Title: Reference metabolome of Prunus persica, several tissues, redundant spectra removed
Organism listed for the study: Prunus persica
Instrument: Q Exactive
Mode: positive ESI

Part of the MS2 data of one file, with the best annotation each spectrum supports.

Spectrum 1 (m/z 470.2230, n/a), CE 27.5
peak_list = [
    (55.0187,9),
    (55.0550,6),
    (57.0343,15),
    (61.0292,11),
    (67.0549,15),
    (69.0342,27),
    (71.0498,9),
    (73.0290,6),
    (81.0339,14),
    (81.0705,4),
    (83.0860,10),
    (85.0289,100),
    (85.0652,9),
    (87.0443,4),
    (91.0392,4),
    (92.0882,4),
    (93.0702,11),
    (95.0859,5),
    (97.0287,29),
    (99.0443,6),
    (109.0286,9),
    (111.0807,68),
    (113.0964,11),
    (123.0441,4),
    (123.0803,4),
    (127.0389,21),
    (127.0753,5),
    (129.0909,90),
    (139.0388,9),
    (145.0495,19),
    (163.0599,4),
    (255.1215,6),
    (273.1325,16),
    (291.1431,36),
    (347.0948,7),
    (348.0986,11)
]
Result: Ion C19H36NO12+, likely [M+NH4]+ of C19H32O12; structure open. Confidence 0.99.

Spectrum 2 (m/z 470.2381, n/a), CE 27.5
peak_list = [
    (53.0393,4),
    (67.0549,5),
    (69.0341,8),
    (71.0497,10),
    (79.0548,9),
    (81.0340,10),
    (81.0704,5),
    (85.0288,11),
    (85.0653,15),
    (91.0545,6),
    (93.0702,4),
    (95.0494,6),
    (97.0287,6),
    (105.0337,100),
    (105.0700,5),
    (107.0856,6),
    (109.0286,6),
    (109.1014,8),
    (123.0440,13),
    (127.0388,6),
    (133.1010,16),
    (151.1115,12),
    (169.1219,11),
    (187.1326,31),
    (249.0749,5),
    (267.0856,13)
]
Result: Fragment formulas: 187.1326 C10H19O3+, 105.0337 C7H5O+. Ion C23H36NO9+, likely [M+NH4]+ of C23H32O9; structure open. Confidence 0.96.

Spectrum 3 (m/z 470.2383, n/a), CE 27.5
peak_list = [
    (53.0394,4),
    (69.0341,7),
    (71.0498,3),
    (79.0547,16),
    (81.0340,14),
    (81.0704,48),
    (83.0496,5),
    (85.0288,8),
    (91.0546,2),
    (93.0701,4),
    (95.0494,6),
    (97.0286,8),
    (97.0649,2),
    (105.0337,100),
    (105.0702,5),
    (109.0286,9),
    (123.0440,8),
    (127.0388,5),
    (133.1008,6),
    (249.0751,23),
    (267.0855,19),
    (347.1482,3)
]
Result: Fragments: 249.0751 C13H13O5+, 105.0337 C7H5O+, 81.0704 C6H9+, 79.0547 C6H7+. Ion C23H36NO9+, likely [M+NH4]+ of C23H32O9; structure open. Confidence 0.99.
